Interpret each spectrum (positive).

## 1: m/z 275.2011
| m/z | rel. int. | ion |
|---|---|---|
| 67.0547 | 8 | C5H7+ |
| 69.0702 | 5 | C5H9+ |
| 79.0545 | 7 | C6H7+ loss of C12H20O2 |
| 81.0701 | 12 | C6H9+ loss of C12H18O2 |
| 91.0545 | 12 | C7H7+ loss of C11H20O2 |
| 93.0700 | 13 | C7H9+ loss of C11H18O2 |
| 95.0856 | 9 | C7H11+ loss of C11H16O2 |
| 105.0700 | 25 | C8H9+ loss of C10H18O2 |
| 107.0855 | 9 | C8H11+ loss of C10H16O2 |
| 119.0857 | 24 | C9H11+ loss of C9H16O2 |
| 121.1015 | 7 | C9H13+ loss of C9H14O2 |
| 131.0856 | 8 | C10H11+ loss of C8H16O2 |
| 133.1013 | 30 | C10H13+ loss of C8H14O2 |
| 145.1012 | 11 | C11H13+ loss of C7H14O2 |
| 147.1168 | 21 | C11H15+ loss of C7H12O2 |
| 149.0967 | 6 | C10H13O+ loss of C8H14O |
| 159.1169 | 11 | C12H15+ loss of C6H12O2 |
| 161.1331 | 7 | C12H17+ loss of C6H10O2 |
| 173.1331 | 5 | C13H17+ loss of C5H10O2 |
| 239.1787 | 5 | C18H23+ loss of 2 H2O |
| 257.1902 | 10 | C18H25O+ loss of H2O |
| 275.2009 | 100 | C18H27O2+ precursor |
Best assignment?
Composition C18H27O2+; not identified further. Likely class: Fatty Acyls. May be an in-source fragment. It comes off at 8.8 min.

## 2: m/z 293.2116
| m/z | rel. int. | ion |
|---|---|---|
| 67.0547 | 19 | C5H7+ |
| 79.0546 | 16 | C6H7+ |
| 81.0701 | 40 | C6H9+ |
| 93.0700 | 23 | C7H9+ |
| 95.0493 | 65 | C6H7O+ loss of C12H22O2 |
| 95.0856 | 25 | C7H11+ loss of C11H18O3 |
| 105.0700 | 21 | C8H9+ loss of C10H20O3 |
| 107.0855 | 27 | C8H11+ loss of C10H18O3 |
| 109.1010 | 16 | C8H13+ loss of C10H16O3 |
| 119.0859 | 29 | C9H11+ loss of C9H18O3 |
| 121.1012 | 19 | C9H13+ loss of C9H16O3 |
| 123.0804 | 16 | C8H11O+ loss of C10H18O2 |
| 133.1013 | 18 | C10H13+ loss of C8H16O3 |
| 145.1014 | 16 | C11H13+ loss of C7H16O3 |
| 147.1174 | 19 | C11H15+ loss of C7H14O3 |
| 149.0964 | 24 | C10H13O+ loss of C8H16O2 |
| 151.1120 | 18 | C10H15O+ loss of C8H14O2 |
| 159.1170 | 16 | C12H15+ loss of C6H14O3 |
| 163.1118 | 37 | C11H15O+ loss of C7H14O2 |
| 223.1333 | 26 | C13H19O3+ loss of C5H10 |
| 275.2007 | 100 | C18H27O2+ loss of H2O |
| 293.2119 | 92 | C18H29O3+ precursor |
Which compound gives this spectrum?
Composition C18H29O3+; not identified further. It comes off at 8.9 min.

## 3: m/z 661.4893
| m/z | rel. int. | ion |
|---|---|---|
| 67.0546 | 22 | C5H7+ |
| 81.0702 | 18 | C6H9+ |
| 93.0702 | 11 | C7H9+ |
| 95.0857 | 12 | C7H11+ |
| 109.1013 | 47 | C8H13+ |
| 119.0855 | 8 | C9H11+ |
| 121.1014 | 7 | C9H13+ |
| 125.0964 | 6 | C8H13O+ |
| 133.1011 | 7 | C10H13+ |
| 135.1168 | 10 | C10H15+ |
| 137.0963 | 8 | C9H13O+ |
| 149.1327 | 18 | C11H17+ |
| 151.1123 | 6 | C10H15O+ |
| 155.1069 | 98 | C9H15O2+ |
| 159.1171 | 7 | C12H15+ |
| 173.1175 | 100 | C9H17O3+ |
| 177.1276 | 6 | C12H17O+ |
| 189.1117 | 6 | C9H17O4+ |
| 195.1381 | 46 | C12H19O2+ |
| 213.1489 | 23 | C12H21O3+ |
| 277.2166 | 49 | C18H29O2+ |
| 295.2272 | 39 | C18H31O3+ |
Annotation?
Composition C36H69O10+; not identified further. It comes off at 9.2 min.

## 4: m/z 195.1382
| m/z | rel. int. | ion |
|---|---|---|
| 55.0549 | 11 | C4H7+ loss of C8H12O2 |
| 67.0547 | 57 | C5H7+ loss of C7H12O2 |
| 69.0702 | 16 | C5H9+ loss of C7H10O2 |
| 79.0546 | 25 | C6H7+ loss of C6H12O2 |
| 81.0338 | 10 | C5H5O+ loss of C7H14O |
| 81.0701 | 100 | C6H9+ loss of C6H10O2 |
| 83.0493 | 10 | C5H7O+ loss of C7H12O |
| 83.0857 | 16 | C6H11+ loss of C6H8O2 |
| 91.0544 | 30 | C7H7+ loss of C5H12O2 |
| 93.0700 | 62 | C7H9+ loss of C5H10O2 |
| 95.0857 | 35 | C7H11+ loss of C5H8O2 |
| 97.0650 | 12 | C6H9O+ loss of C6H10O |
| 107.0856 | 33 | C8H11+ loss of C4H8O2 |
| 117.0700 | 18 | C9H9+ loss of C3H10O2 |
| 121.1012 | 15 | C9H13+ loss of C3H6O2 |
| 131.0858 | 15 | C10H11+ loss of C2H8O2 |
| 133.1013 | 49 | C10H13+ loss of C2H6O2 |
| 135.1169 | 48 | C10H15+ loss of C2H4O2 |
| 149.1326 | 38 | C11H17+ loss of CH2O2 |
| 159.1171 | 35 | C12H15+ loss of 2 H2O |
| 177.1275 | 22 | C12H17O+ loss of H2O |
| 195.1374 | 38 | C12H19O2+ precursor |
What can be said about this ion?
Composition C12H19O2+; not identified further. It comes off at 9.0 min.

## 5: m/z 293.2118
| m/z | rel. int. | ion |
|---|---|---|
| 67.0546 | 20 | C5H7+ |
| 69.0704 | 14 | C5H9+ |
| 79.0544 | 15 | C6H7+ |
| 81.0701 | 31 | C6H9+ |
| 91.0543 | 16 | C7H7+ |
| 93.0701 | 25 | C7H9+ |
| 95.0493 | 27 | C6H7O+ loss of C12H22O2 |
| 95.0854 | 27 | C7H11+ loss of C11H18O3 |
| 105.0700 | 24 | C8H9+ loss of C10H20O3 |
| 107.0854 | 24 | C8H11+ loss of C10H18O3 |
| 109.1017 | 14 | C8H13+ loss of C10H16O3 |
| 119.0855 | 25 | C9H11+ loss of C9H18O3 |
| 121.1011 | 18 | C9H13+ loss of C9H16O3 |
| 133.1013 | 25 | C10H13+ loss of C8H16O3 |
| 145.1014 | 19 | C11H13+ loss of C7H16O3 |
| 147.1172 | 22 | C11H15+ loss of C7H14O3 |
| 149.0967 | 20 | C10H13O+ loss of C8H16O2 |
| 151.1117 | 15 | C10H15O+ loss of C8H14O2 |
| 163.1120 | 20 | C11H15O+ loss of C7H14O2 |
| 257.1909 | 13 | C18H25O+ loss of 2 H2O |
| 275.2007 | 100 | C18H27O2+ loss of H2O |
| 293.2110 | 57 | C18H29O3+ precursor |
What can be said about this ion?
Composition C18H29O3+; not identified further. It comes off at 8.8 min.

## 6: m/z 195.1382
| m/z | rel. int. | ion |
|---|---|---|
| 67.0547 | 57 | C5H7+ loss of C7H12O2 |
| 69.0703 | 16 | C5H9+ loss of C7H10O2 |
| 79.0545 | 29 | C6H7+ loss of C6H12O2 |
| 81.0339 | 16 | C5H5O+ loss of C7H14O |
| 81.0701 | 100 | C6H9+ loss of C6H10O2 |
| 83.0856 | 16 | C6H11+ loss of C6H8O2 |
| 91.0544 | 29 | C7H7+ loss of C5H12O2 |
| 93.0700 | 67 | C7H9+ loss of C5H10O2 |
| 95.0856 | 30 | C7H11+ loss of C5H8O2 |
| 97.0650 | 15 | C6H9O+ loss of C6H10O |
| 107.0857 | 32 | C8H11+ loss of C4H8O2 |
| 111.0806 | 12 | C7H11O+ loss of C5H8O |
| 117.0699 | 13 | C9H9+ loss of C3H10O2 |
| 121.0650 | 11 | C8H9O+ loss of C4H10O |
| 121.1012 | 19 | C9H13+ loss of C3H6O2 |
| 131.0855 | 19 | C10H11+ loss of C2H8O2 |
| 133.1013 | 48 | C10H13+ loss of C2H6O2 |
| 135.1169 | 49 | C10H15+ loss of C2H4O2 |
| 149.1326 | 46 | C11H17+ loss of CH2O2 |
| 159.1169 | 35 | C12H15+ loss of 2 H2O |
| 177.1273 | 25 | C12H17O+ loss of H2O |
| 195.1380 | 49 | C12H19O2+ precursor |
What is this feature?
Composition C12H19O2+; not identified further. It comes off at 8.7 min.

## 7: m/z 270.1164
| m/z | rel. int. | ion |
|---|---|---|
| 55.0184 | 16 | C3H3O+ |
| 73.0110 | 30 | C3H5S+ loss of C10H15NO3 |
| 99.0264 | 7 | C5H7S+ loss of C8H13NO3 |
| 105.0336 | 8 | C7H5O+ loss of C6H15NO2S |
| 145.0320 | 100 | C6H9O2S+ loss of C7H11NO |
| 166.1225 | 5 | C10H16NO+ loss of C3H4O2S |
| 224.1106 | 5 | C12H18NOS+ loss of CH2O2 |
| 270.1158 | 7 | C13H20NO3S+ precursor |
What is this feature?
Ion formula probably C13H20NO3S+. Likely class: Carboxylic acids and derivatives. It comes off at 9.0 min.

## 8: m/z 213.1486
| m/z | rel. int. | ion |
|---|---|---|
| 55.0548 | 8 | C4H7+ loss of C8H14O3 |
| 67.0547 | 64 | C5H7+ loss of C7H14O3 |
| 69.0703 | 19 | C5H9+ loss of C7H12O3 |
| 79.0545 | 25 | C6H7+ loss of C6H14O3 |
| 81.0701 | 100 | C6H9+ loss of C6H12O3 |
| 83.0858 | 24 | C6H11+ loss of C6H10O3 |
| 91.0544 | 17 | C7H7+ loss of C5H14O3 |
| 93.0700 | 65 | C7H9+ loss of C5H12O3 |
| 95.0857 | 29 | C7H11+ loss of C5H10O3 |
| 97.0649 | 15 | C6H9O+ loss of C6H12O2 |
| 107.0857 | 35 | C8H11+ loss of C4H10O3 |
| 111.0806 | 13 | C7H11O+ loss of C5H10O2 |
| 117.0700 | 14 | C9H9+ loss of C3H12O3 |
| 121.1013 | 21 | C9H13+ loss of C3H8O3 |
| 123.1170 | 6 | C9H15+ loss of C3H6O3 |
| 131.0857 | 14 | C10H11+ loss of C2H10O3 |
| 133.1013 | 27 | C10H13+ loss of C2H8O3 |
| 135.1169 | 30 | C10H15+ loss of C2H6O3 |
| 149.1327 | 61 | C11H17+ loss of CH2O2 + H2O |
| 159.1171 | 32 | C12H15+ loss of 3 H2O |
| 177.1276 | 13 | C12H17O+ loss of 2 H2O |
| 195.1382 | 15 | C12H19O2+ loss of H2O |
Identity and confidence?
Composition C12H21O3+; not identified further. It comes off at 9.1 min.

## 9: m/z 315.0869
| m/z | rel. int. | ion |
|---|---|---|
| 123.0443 | 8 | C7H7O2+ loss of C10H8O4 |
| 137.0600 | 20 | C8H9O2+ loss of C9H6O4 |
| 139.0392 | 8 | C7H7O3+ loss of C10H8O3 |
| 147.0442 | 4 | C9H7O2+ loss of C8H8O4 |
| 153.0183 | 21 | C7H5O4+ loss of C10H10O2 |
| 161.0600 | 18 | C10H9O2+ loss of C7H6O4 |
| 165.0548 | 92 | C9H9O3+ loss of C8H6O3 |
| 251.0708 | 16 | C16H11O3+ loss of CH2O2 + H2O |
| 269.0809 | 4 | C16H13O4+ loss of CH2O2 |
| 279.0657 | 25 | C17H11O4+ loss of 2 H2O |
| 287.0917 | 8 | C16H15O5+ loss of CO |
| 297.0760 | 55 | C17H13O5+ loss of H2O |
| 315.0867 | 100 | C17H15O6+ precursor |
Identity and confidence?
Composition C17H15O6+; not identified further. It comes off at 8.9 min.
Candidates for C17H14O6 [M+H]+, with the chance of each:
- 0.08 O=C1C(=Cc2cc(O)c(O)c(O)c2)CCc2cc(O)c(O)cc21
- 0.03 COc1cc2c(cc1O)C1(COc3cc(O)cc(O)c3C1=O)C2
- 0.89 something else

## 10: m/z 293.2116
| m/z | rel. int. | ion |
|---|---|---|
| 67.0547 | 17 | C5H7+ |
| 79.0545 | 13 | C6H7+ |
| 81.0701 | 32 | C6H9+ |
| 91.0544 | 12 | C7H7+ |
| 93.0701 | 18 | C7H9+ |
| 95.0493 | 14 | C6H7O+ loss of C12H22O2 |
| 95.0856 | 21 | C7H11+ loss of C11H18O3 |
| 105.0700 | 21 | C8H9+ loss of C10H20O3 |
| 107.0857 | 29 | C8H11+ loss of C10H18O3 |
| 109.1013 | 11 | C8H13+ loss of C10H16O3 |
| 119.0857 | 21 | C9H11+ loss of C9H18O3 |
| 121.1013 | 15 | C9H13+ loss of C9H16O3 |
| 131.0857 | 11 | C10H11+ loss of C8H18O3 |
| 133.1013 | 23 | C10H13+ loss of C8H16O3 |
| 145.1013 | 15 | C11H13+ loss of C7H16O3 |
| 147.1169 | 22 | C11H15+ loss of C7H14O3 |
| 149.0964 | 16 | C10H13O+ loss of C8H16O2 |
| 159.1171 | 13 | C12H15+ loss of C6H14O3 |
| 163.1119 | 11 | C11H15O+ loss of C7H14O2 |
| 257.1904 | 16 | C18H25O+ loss of 2 H2O |
| 275.2009 | 100 | C18H27O2+ loss of H2O |
| 293.2114 | 33 | C18H29O3+ precursor |
What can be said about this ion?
Composition C18H29O3+; not identified further. Likely class: Fatty Acyls. It comes off at 8.7 min.

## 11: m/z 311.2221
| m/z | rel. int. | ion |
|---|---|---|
| 55.0548 | 20 | C4H7+ |
| 67.0547 | 20 | C5H7+ |
| 69.0703 | 17 | C5H9+ |
| 81.0701 | 26 | C6H9+ |
| 83.0857 | 32 | C6H11+ |
| 93.0701 | 19 | C7H9+ |
| 95.0492 | 23 | C6H7O+ |
| 95.0858 | 16 | C7H11+ |
| 105.0700 | 15 | C8H9+ |
| 107.0857 | 22 | C8H11+ |
| 111.0442 | 15 | C6H7O2+ |
| 121.1016 | 15 | C9H13+ loss of C9H18O4 |
| 125.0961 | 15 | C8H13O+ loss of C10H18O3 |
| 135.1171 | 16 | C10H15+ loss of C8H16O4 |
| 147.1173 | 14 | C11H15+ loss of C7H16O4 |
| 153.1281 | 14 | C10H17O+ loss of C8H14O3 |
| 163.1121 | 16 | C11H15O+ loss of C7H16O3 |
| 193.1224 | 24 | C12H17O2+ loss of C6H14O2 |
| 211.1332 | 16 | C12H19O3+ loss of C6H12O |
| 223.1331 | 14 | C13H19O3+ loss of C5H12O |
| 275.2018 | 36 | C18H27O2+ loss of 2 H2O |
| 293.2113 | 100 | C18H29O3+ loss of H2O |
Annotation?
Composition C18H31O4+; not identified further. It comes off at 9.0 min.

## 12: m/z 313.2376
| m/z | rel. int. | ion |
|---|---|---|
| 67.0546 | 37 | C5H7+ |
| 69.0703 | 25 | C5H9+ |
| 71.0859 | 25 | C5H11+ |
| 81.0701 | 44 | C6H9+ |
| 83.0857 | 26 | C6H11+ |
| 93.0700 | 36 | C7H9+ |
| 95.0856 | 33 | C7H11+ |
| 97.1013 | 21 | C7H13+ |
| 99.0806 | 19 | C6H11O+ |
| 107.0856 | 27 | C8H11+ |
| 109.1013 | 35 | C8H13+ |
| 111.0805 | 28 | C7H11O+ |
| 121.1013 | 25 | C9H13+ loss of C9H20O4 |
| 125.0962 | 20 | C8H13O+ loss of C10H20O3 |
| 133.1013 | 23 | C10H13+ loss of C8H20O4 |
| 135.1169 | 25 | C10H15+ loss of C8H18O4 |
| 139.1119 | 20 | C9H15O+ loss of C9H18O3 |
| 147.1169 | 29 | C11H15+ loss of C7H18O4 |
| 149.1327 | 25 | C11H17+ loss of C7H16O4 |
| 165.1276 | 23 | C11H17O+ loss of C7H16O3 |
| 277.2165 | 100 | C18H29O2+ loss of 2 H2O |
| 295.2271 | 48 | C18H31O3+ loss of H2O |
What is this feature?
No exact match. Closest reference: FA 18:2;O3 ([M+H-H2O]+ 311.2217), shifted by +2.0157 (+H2). Ion formula C18H33O4+. Likely change: two more hydrogens (a reduced form). Treat the relationship as a lead only. It comes off at 9.0 min.

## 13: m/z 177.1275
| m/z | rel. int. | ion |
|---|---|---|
| 67.0547 | 9 | C5H7+ loss of C7H10O |
| 79.0545 | 10 | C6H7+ loss of C6H10O |
| 81.0337 | 3 | C5H5O+ loss of C7H12 |
| 81.0701 | 17 | C6H9+ loss of C6H8O |
| 83.0856 | 2 | C6H11+ loss of C6H6O |
| 91.0543 | 11 | C7H7+ loss of C5H10O |
| 93.0700 | 26 | C7H9+ loss of C5H8O |
| 95.0490 | 5 | C6H7O+ loss of C6H10 |
| 95.0858 | 4 | C7H11+ loss of C5H6O |
| 97.0646 | 3 | C6H9O+ loss of C6H8 |
| 105.0701 | 5 | C8H9+ loss of C4H8O |
| 107.0856 | 7 | C8H11+ loss of C4H6O |
| 117.0699 | 14 | C9H9+ loss of C3H8O |
| 119.0854 | 3 | C9H11+ loss of C3H6O |
| 121.1014 | 6 | C9H13+ loss of C3H4O |
| 131.0857 | 14 | C10H11+ loss of C2H6O |
| 133.1013 | 25 | C10H13+ loss of C2H4O |
| 135.0805 | 4 | C9H11O+ loss of C3H6 |
| 135.1169 | 8 | C10H15+ loss of C2H2O |
| 149.1327 | 16 | C11H17+ loss of CO |
| 159.1170 | 43 | C12H15+ loss of H2O |
| 177.1275 | 100 | C12H17O+ precursor |
What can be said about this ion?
Composition C12H17O+; not identified further. It comes off at 9.1 min.

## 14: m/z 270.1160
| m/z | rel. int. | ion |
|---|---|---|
| 55.0184 | 6 | C3H3O+ |
| 73.0109 | 9 | C3H5S+ loss of C10H15NO3 |
| 99.0264 | 25 | C5H7S+ loss of C8H13NO3 |
| 109.0648 | 4 | C7H9O+ loss of C6H11NO2S |
| 126.0914 | 100 | C7H12NO+ loss of C6H8O2S |
| 145.0319 | 29 | C6H9O2S+ loss of C7H11NO |
| 150.0917 | 6 | C9H12NO+ loss of C4H8O2S |
| 178.0864 | 6 | C10H12NO2+ loss of C3H8OS |
| 184.0792 | 9 | C9H14NOS+ loss of C4H6O2 |
| 196.0970 | 26 | C10H14NO3+ loss of C3H6S |
| 224.1107 | 16 | C12H18NOS+ loss of CH2O2 |
| 270.1157 | 12 | C13H20NO3S+ precursor |
What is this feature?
Ion C13H20NO3S+, likely [M+H]+ of C13H19NO3S; structure open. Likely class: Carboxylic acids and derivatives. It comes off at 9.1 min.

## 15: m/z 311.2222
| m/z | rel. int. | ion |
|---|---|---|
| 67.0547 | 30 | C5H7+ |
| 69.0704 | 17 | C5H9+ |
| 79.0545 | 20 | C6H7+ |
| 81.0701 | 44 | C6H9+ |
| 83.0858 | 26 | C6H11+ |
| 93.0701 | 24 | C7H9+ |
| 95.0855 | 43 | C7H11+ |
| 105.0700 | 19 | C8H9+ |
| 107.0857 | 22 | C8H11+ |
| 109.1014 | 27 | C8H13+ |
| 119.0856 | 27 | C9H11+ loss of C9H20O4 |
| 121.1013 | 24 | C9H13+ loss of C9H18O4 |
| 133.1012 | 36 | C10H13+ loss of C8H18O4 |
| 135.1169 | 20 | C10H15+ loss of C8H16O4 |
| 139.1118 | 17 | C9H15O+ loss of C9H16O3 |
| 145.1015 | 23 | C11H13+ loss of C7H18O4 |
| 147.1169 | 19 | C11H15+ loss of C7H16O4 |
| 149.0961 | 18 | C10H13O+ loss of C8H18O3 |
| 151.1119 | 18 | C10H15O+ loss of C8H16O3 |
| 163.1121 | 24 | C11H15O+ loss of C7H16O3 |
| 275.2010 | 100 | C18H27O2+ loss of 2 H2O |
| 293.2118 | 59 | C18H29O3+ loss of H2O |
Which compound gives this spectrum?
Composition C18H31O4+; not identified further. It comes off at 8.8 min.

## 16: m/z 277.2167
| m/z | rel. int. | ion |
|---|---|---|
| 67.0546 | 18 | C5H7+ |
| 71.0859 | 17 | C5H11+ |
| 79.0544 | 17 | C6H7+ loss of C12H22O2 |
| 81.0701 | 26 | C6H9+ loss of C12H20O2 |
| 93.0701 | 31 | C7H9+ loss of C11H20O2 |
| 95.0857 | 19 | C7H11+ loss of C11H18O2 |
| 97.0650 | 9 | C6H9O+ loss of C12H20O |
| 99.0803 | 12 | C6H11O+ loss of C12H18O |
| 105.0700 | 13 | C8H9+ loss of C10H20O2 |
| 107.0855 | 24 | C8H11+ loss of C10H18O2 |
| 111.0807 | 12 | C7H11O+ loss of C11H18O |
| 119.0857 | 10 | C9H11+ loss of C9H18O2 |
| 121.1012 | 18 | C9H13+ loss of C9H16O2 |
| 133.1010 | 12 | C10H13+ loss of C8H16O2 |
| 135.1170 | 18 | C10H15+ loss of C8H14O2 |
| 147.1169 | 15 | C11H15+ loss of C7H14O2 |
| 149.1326 | 14 | C11H17+ loss of C7H12O2 |
| 151.1115 | 16 | C10H15O+ loss of C8H14O |
| 161.1325 | 10 | C12H17+ loss of C6H12O2 |
| 163.1119 | 20 | C11H15O+ loss of C7H14O |
| 259.2068 | 10 | C18H27O+ loss of H2O |
| 277.2165 | 100 | C18H29O2+ precursor |
Which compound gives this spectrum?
Composition C18H29O2+; not identified further. It comes off at 9.0 min.

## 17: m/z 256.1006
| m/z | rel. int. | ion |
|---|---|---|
| 55.0184 | 13 | C3H3O+ |
| 73.0110 | 25 | C3H5S+ loss of C9H13NO3 |
| 99.0264 | 11 | C5H7S+ loss of C7H11NO3 |
| 112.0757 | 10 | C6H10NO+ loss of C6H8O2S |
| 132.9584 | 8 |  |
| 145.0319 | 100 | C6H9O2S+ loss of C6H9NO |
| 150.9689 | 4 |  |
| 191.9716 | 19 |  |
| 210.0949 | 16 | C11H16NOS+ loss of CH2O2 |
| 256.1004 | 6 | C12H18NO3S+ precursor |
Which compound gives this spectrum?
Level 4: C12H17NO3S | [M+H]+. It comes off at 9.0 min.

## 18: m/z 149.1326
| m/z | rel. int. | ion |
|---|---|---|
| 55.0548 | 2 | C4H7+ loss of C7H10 |
| 67.0547 | 19 | C5H7+ loss of C6H10 |
| 69.0702 | 6 | C5H9+ loss of C6H8 |
| 79.0545 | 14 | C6H7+ loss of C5H10 |
| 81.0701 | 43 | C6H9+ loss of C5H8 |
| 83.0858 | 3 | C6H11+ loss of C5H6 |
| 91.0543 | 3 | C7H7+ loss of C4H10 |
| 93.0700 | 39 | C7H9+ loss of C4H8 |
| 95.0856 | 5 | C7H11+ loss of C4H6 |
| 107.0857 | 36 | C8H11+ loss of C3H6 |
| 121.1013 | 16 | C9H13+ loss of C2H4 |
| 149.1327 | 100 | C11H17+ precursor |
Best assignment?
Composition C11H17+; not identified further. It comes off at 9.0 min.

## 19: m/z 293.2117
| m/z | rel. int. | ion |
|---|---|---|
| 55.0547 | 7 | C4H7+ |
| 67.0547 | 10 | C5H7+ |
| 69.0703 | 7 | C5H9+ |
| 81.0701 | 13 | C6H9+ |
| 83.0857 | 7 | C6H11+ |
| 93.0702 | 10 | C7H9+ |
| 95.0493 | 44 | C6H7O+ loss of C12H22O2 |
| 95.0858 | 10 | C7H11+ loss of C11H18O3 |
| 105.0700 | 6 | C8H9+ loss of C10H20O3 |
| 107.0852 | 10 | C8H11+ loss of C10H18O3 |
| 109.1012 | 8 | C8H13+ loss of C10H16O3 |
| 125.0960 | 7 | C8H13O+ loss of C10H16O2 |
| 133.1011 | 8 | C10H13+ loss of C8H16O3 |
| 145.1012 | 6 | C11H13+ loss of C7H16O3 |
| 149.0960 | 11 | C10H13O+ loss of C8H16O2 |
| 151.1118 | 16 | C10H15O+ loss of C8H14O2 |
| 159.1167 | 7 | C12H15+ loss of C6H14O3 |
| 163.1118 | 23 | C11H15O+ loss of C7H14O2 |
| 177.1276 | 7 | C12H17O+ loss of C6H12O2 |
| 223.1329 | 20 | C13H19O3+ loss of C5H10 |
| 275.2013 | 26 | C18H27O2+ loss of H2O |
| 293.2113 | 100 | C18H29O3+ precursor |
Identity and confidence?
Composition C18H29O3+; not identified further. It comes off at 9.0 min.

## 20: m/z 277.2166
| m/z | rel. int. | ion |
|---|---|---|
| 67.0547 | 20 | C5H7+ |
| 69.0703 | 10 | C5H9+ |
| 71.0859 | 16 | C5H11+ |
| 79.0545 | 18 | C6H7+ loss of C12H22O2 |
| 81.0702 | 26 | C6H9+ loss of C12H20O2 |
| 93.0700 | 38 | C7H9+ loss of C11H20O2 |
| 95.0856 | 19 | C7H11+ loss of C11H18O2 |
| 99.0806 | 10 | C6H11O+ loss of C12H18O |
| 105.0700 | 10 | C8H9+ loss of C10H20O2 |
| 107.0856 | 25 | C8H11+ loss of C10H18O2 |
| 109.1013 | 13 | C8H13+ loss of C10H16O2 |
| 119.0857 | 11 | C9H11+ loss of C9H18O2 |
| 121.1013 | 18 | C9H13+ loss of C9H16O2 |
| 133.1013 | 13 | C10H13+ loss of C8H16O2 |
| 135.1169 | 22 | C10H15+ loss of C8H14O2 |
| 147.1170 | 13 | C11H15+ loss of C7H14O2 |
| 149.1327 | 14 | C11H17+ loss of C7H12O2 |
| 151.1120 | 13 | C10H15O+ loss of C8H14O |
| 161.1327 | 13 | C12H17+ loss of C6H12O2 |
| 163.1120 | 15 | C11H15O+ loss of C7H14O |
| 259.2058 | 14 | C18H27O+ loss of H2O |
| 277.2166 | 100 | C18H29O2+ precursor |
Identity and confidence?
Composition C18H29O2+; not identified further. It comes off at 9.1 min.

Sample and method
Source given for the study: 818|Bacteroides thetaiotaomicron
Instrument: Q Exactive
Study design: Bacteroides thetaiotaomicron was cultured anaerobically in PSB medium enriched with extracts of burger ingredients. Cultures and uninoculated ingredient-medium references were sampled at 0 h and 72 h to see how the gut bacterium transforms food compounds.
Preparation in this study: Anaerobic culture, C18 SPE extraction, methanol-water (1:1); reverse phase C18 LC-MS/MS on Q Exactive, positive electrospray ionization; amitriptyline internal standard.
Time: 72 h
Extract: C18 SPE, methanol-water (1:1)
Treatment: Onions extract
Method: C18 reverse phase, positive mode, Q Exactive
Medium: PSB
Study: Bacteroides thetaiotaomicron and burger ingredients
